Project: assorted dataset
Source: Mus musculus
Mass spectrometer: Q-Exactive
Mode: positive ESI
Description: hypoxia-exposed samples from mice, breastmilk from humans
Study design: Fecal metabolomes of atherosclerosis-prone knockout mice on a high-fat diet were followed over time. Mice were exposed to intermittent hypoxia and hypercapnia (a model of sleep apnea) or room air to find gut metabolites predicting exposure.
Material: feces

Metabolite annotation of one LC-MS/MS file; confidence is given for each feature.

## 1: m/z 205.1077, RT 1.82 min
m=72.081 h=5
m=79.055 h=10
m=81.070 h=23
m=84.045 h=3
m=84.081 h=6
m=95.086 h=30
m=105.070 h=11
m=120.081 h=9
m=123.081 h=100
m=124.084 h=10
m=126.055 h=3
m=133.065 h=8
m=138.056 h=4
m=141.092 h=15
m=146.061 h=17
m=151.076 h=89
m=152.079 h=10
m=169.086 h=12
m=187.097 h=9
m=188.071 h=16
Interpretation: Likely formula C9H16O5 ([M+H]+, ion C9H17O5+).
Ranked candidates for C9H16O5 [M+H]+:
- 4-hydroxynonanedioic acid, O=C(O)CCCCC(O)CCC(=O)O 14%
- 3-hydroxynonanedioic acid, O=C(O)CCCCCC(O)CC(=O)O (in silico) 3%
- none of these 83%

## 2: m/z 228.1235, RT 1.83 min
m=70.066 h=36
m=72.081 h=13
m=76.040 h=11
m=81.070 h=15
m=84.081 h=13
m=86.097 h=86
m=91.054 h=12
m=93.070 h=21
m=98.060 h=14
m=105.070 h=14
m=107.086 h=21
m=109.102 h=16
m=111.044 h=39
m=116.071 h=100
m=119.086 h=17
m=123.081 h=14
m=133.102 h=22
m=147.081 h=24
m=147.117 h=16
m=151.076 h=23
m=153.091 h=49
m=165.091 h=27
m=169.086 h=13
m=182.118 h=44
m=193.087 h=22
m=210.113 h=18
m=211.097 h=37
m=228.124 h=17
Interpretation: The ion is C11H18NO4+.

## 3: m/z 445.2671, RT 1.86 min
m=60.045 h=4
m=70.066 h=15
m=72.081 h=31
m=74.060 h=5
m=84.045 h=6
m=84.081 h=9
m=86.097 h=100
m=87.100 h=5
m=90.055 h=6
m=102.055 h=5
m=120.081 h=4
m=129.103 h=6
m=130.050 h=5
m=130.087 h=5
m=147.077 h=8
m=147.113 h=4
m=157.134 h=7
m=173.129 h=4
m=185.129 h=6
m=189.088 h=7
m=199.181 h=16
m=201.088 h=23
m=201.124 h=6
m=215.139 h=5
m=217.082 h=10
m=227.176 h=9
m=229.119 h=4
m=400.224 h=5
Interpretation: Likely formula C20H36N4O7 ([M+H]+, ion C20H37N4O7+).

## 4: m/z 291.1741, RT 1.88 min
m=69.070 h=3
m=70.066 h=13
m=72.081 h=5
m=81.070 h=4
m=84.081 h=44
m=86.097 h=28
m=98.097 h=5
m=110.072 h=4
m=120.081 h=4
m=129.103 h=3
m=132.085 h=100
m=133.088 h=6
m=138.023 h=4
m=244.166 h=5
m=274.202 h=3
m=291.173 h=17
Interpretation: Level 3: related to the [M+H]+ ion of Met-Leu, CSCCC(N)C(=O)NC(CC(C)C)C(=O)O, with +C2H4 (+28.0313 Da). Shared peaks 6, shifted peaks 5. Likely C13H26N2O3S, observed as [M+H]+. The scaffold is a hypothesis.

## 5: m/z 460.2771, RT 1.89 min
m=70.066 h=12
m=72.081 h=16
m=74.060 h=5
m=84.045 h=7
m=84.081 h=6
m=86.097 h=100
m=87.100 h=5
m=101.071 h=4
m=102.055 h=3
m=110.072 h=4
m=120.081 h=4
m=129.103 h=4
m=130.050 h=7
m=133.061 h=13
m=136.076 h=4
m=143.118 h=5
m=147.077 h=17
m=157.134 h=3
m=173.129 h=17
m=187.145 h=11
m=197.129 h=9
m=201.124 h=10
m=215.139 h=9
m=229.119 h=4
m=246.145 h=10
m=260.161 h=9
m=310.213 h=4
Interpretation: Likely formula C20H37N5O7 ([M+H]+, ion C20H38N5O7+).

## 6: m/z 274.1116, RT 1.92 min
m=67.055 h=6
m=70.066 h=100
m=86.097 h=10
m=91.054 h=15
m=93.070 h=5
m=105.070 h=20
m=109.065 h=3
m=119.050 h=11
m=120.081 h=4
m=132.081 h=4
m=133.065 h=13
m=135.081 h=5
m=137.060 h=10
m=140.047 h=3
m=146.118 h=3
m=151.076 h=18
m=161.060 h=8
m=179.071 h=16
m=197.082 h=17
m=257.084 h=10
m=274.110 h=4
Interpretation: The ion is C12H20NO4S+.

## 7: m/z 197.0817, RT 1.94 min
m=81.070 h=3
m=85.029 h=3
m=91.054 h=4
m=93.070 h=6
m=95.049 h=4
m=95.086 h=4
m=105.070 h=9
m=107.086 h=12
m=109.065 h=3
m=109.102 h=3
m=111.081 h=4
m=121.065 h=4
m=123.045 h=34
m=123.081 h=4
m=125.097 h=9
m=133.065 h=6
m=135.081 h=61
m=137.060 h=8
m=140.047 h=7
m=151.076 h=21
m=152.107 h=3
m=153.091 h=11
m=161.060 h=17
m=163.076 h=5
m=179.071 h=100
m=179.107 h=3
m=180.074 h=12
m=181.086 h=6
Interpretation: The ion is C10H13O4+.

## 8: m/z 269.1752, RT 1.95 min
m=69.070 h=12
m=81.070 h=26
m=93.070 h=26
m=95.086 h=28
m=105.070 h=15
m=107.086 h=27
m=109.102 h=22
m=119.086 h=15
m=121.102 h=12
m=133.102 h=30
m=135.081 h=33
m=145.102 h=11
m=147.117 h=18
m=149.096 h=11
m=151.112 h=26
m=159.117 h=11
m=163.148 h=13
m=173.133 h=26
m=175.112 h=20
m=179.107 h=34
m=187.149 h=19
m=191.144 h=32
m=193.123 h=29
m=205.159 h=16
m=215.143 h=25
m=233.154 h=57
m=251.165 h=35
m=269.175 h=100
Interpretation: Likely formula C15H24O4 ([M+H]+, ion C15H25O4+).
Ranked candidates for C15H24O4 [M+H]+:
- Deoxydihydro-artemisinin, CC1CCC2C(C)C(O)OC3OC4(C)CCC1C32O4 10%
- CC1CCC2C(C)COC3OC4(C)CCC1C32OO4 3%
- none of these 87%

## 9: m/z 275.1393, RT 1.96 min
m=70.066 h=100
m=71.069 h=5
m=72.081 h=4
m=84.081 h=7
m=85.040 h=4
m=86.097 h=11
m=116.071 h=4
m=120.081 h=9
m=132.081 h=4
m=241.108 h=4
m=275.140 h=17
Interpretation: The ion is C15H19N2O3+.

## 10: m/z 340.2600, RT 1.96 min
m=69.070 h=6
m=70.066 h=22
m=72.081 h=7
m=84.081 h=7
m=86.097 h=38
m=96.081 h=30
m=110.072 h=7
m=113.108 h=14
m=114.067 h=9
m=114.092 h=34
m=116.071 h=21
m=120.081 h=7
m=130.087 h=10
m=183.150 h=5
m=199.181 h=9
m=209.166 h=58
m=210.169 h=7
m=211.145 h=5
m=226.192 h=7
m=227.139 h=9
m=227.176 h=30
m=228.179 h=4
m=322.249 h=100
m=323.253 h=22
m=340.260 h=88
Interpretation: Tentative composition C18H34N3O3+.
Ranked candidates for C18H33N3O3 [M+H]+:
- O=C1CCCCCNC(=O)CCCCCNC(=O)CCCCCN1 38%
- none of these 62%

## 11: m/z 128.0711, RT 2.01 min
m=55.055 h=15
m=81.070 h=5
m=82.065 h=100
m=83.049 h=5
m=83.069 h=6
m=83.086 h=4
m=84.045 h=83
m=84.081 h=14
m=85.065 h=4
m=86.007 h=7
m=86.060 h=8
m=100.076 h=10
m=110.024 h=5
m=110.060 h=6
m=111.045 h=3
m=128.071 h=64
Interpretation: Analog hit: 5-aminopentanoate | NCCCCC(=O)O | [M+H-H2O]+ | delta +27.9949 | +CO. 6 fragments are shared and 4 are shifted. That gives C6H10NO2+. The link is tentative.

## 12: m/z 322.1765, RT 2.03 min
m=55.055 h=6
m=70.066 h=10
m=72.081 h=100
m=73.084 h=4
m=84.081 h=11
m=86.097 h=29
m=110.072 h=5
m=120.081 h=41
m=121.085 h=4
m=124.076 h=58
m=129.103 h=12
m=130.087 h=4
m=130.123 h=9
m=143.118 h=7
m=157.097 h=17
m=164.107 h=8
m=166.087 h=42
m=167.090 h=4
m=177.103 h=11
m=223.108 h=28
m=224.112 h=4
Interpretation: Likely formula C16H23N3O4 ([M+H]+, ion C16H24N3O4+).
Ranked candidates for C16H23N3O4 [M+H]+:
- Val-Gly-Phe, CC(C)C(N)C(=O)NCC(=O)NC(Cc1ccccc1)C(=O)O 48%
- none of these 52%

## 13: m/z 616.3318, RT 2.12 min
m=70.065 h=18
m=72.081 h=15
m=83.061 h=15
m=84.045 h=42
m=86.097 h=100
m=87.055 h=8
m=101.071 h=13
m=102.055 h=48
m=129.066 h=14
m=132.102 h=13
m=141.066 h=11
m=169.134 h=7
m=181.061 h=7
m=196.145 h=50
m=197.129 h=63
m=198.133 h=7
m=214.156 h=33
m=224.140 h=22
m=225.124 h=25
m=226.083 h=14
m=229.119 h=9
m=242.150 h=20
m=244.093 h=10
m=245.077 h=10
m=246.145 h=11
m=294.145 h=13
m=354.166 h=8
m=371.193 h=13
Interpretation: Likely formula C26H45N7O10 ([M+H]+, ion C26H46N7O10+).

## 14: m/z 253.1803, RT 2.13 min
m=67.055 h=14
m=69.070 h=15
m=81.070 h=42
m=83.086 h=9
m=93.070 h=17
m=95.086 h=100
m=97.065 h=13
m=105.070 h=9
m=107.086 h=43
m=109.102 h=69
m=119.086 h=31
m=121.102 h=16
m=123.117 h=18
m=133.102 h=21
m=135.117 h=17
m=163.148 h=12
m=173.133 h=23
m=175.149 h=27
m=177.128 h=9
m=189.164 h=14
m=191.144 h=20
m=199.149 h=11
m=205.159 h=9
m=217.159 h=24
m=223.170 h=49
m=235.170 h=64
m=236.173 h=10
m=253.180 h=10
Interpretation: Level 3: related to the [M+H-H2O]+ ion of 5-hydroxyculmorin, CC1(C)C(O)CCC2(C)C3C(O)CC2(C)C(O)C31, with +O (+15.9949 Da). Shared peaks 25, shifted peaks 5. Ion formula C15H25O3+. Treat the relationship as a lead only.

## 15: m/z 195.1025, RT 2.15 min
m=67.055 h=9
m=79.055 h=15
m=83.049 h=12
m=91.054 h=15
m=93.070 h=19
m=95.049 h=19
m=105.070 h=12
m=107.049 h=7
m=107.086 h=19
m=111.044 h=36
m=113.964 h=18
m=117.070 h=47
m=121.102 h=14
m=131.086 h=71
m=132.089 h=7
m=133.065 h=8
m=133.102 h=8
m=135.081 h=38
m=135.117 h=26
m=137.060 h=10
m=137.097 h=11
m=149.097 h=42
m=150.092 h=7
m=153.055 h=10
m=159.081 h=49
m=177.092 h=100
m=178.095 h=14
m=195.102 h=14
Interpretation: Likely formula C11H14O3 ([M+H]+, ion C11H15O3+).

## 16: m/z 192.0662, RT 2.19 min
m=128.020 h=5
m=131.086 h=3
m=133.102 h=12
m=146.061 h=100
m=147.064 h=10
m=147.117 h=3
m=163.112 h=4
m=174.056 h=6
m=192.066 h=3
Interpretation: Likely formula C10H9NO3 ([M+H]+, ion C10H10NO3+).
Ranked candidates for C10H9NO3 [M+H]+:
- 5-hydroxyindole-3-acetic acid, O=C(O)Cc1c[nH]c2ccc(O)cc12 43%
- (2-oxo-2,3-dihydro-1H-indol-3-yl)acetic acid, O=C(O)CC1C(O)=Nc2ccccc21 12%
- none of these 45%

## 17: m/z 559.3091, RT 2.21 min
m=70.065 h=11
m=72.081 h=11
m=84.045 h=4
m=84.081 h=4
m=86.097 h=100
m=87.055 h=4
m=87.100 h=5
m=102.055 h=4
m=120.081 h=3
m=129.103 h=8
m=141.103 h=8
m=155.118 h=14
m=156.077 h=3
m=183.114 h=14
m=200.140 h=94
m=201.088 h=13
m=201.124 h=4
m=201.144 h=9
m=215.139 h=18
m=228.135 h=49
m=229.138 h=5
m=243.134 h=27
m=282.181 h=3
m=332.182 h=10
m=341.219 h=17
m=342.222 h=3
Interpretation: Likely formula C24H42N6O9 ([M+H]+, ion C24H43N6O9+).

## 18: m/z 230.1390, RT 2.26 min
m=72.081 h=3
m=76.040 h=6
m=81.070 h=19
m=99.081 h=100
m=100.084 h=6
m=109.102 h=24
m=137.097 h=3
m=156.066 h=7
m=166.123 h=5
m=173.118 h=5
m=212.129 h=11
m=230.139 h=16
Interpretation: The ion is C11H20NO4+. Class: Carboxylic acids and derivatives.

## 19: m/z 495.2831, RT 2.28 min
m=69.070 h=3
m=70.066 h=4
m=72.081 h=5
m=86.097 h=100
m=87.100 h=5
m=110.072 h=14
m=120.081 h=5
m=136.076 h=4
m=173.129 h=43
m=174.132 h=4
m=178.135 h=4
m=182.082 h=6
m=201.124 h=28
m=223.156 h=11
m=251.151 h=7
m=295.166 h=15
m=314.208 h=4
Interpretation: Likely formula C24H38N4O7 ([M+H]+, ion C24H39N4O7+).
Ranked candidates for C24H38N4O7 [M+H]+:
- CCC(C)C(NC(=O)C(N)CO)C(=O)NC(C(=O)NC(Cc1ccc(O)cc1)C(=O)O)C(C)CC (in silico) 6%
- CCC(C)C(NC(=O)C(N)CO)C(=O)NC(CC(C)C)C(=O)NC(Cc1ccc(O)cc1)C(=O)O (in silico) 4%
- none of these 90%

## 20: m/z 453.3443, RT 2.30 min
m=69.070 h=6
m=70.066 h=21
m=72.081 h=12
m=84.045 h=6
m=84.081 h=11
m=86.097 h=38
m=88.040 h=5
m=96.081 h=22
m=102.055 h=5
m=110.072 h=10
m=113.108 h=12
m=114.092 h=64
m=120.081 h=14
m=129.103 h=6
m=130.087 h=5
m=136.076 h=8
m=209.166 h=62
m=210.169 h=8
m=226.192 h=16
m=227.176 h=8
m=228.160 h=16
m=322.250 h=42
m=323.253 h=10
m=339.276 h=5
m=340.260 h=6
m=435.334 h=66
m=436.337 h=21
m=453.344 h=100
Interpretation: The ion is C24H45N4O4+. Class: Lactams.

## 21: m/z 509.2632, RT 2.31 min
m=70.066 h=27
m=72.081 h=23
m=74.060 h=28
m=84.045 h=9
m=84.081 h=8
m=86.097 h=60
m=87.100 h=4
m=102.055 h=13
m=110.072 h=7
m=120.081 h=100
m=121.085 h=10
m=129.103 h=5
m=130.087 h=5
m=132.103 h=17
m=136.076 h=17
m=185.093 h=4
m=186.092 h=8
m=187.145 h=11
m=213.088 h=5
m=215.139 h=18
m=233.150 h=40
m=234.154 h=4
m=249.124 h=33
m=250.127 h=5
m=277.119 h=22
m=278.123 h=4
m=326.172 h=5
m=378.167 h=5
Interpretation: Likely formula C24H36N4O8 ([M+H]+, ion C24H37N4O8+).

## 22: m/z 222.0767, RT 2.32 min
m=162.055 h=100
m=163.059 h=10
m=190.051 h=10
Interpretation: Likely formula C11H11NO4 ([M+H]+, ion C11H12NO4+).
Ranked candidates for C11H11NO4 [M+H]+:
- Methyl 5-hydroxyoxindole-3-acetate, COC(=O)CC1C(=O)Nc2ccc(O)cc21 12%
- none of these 88%
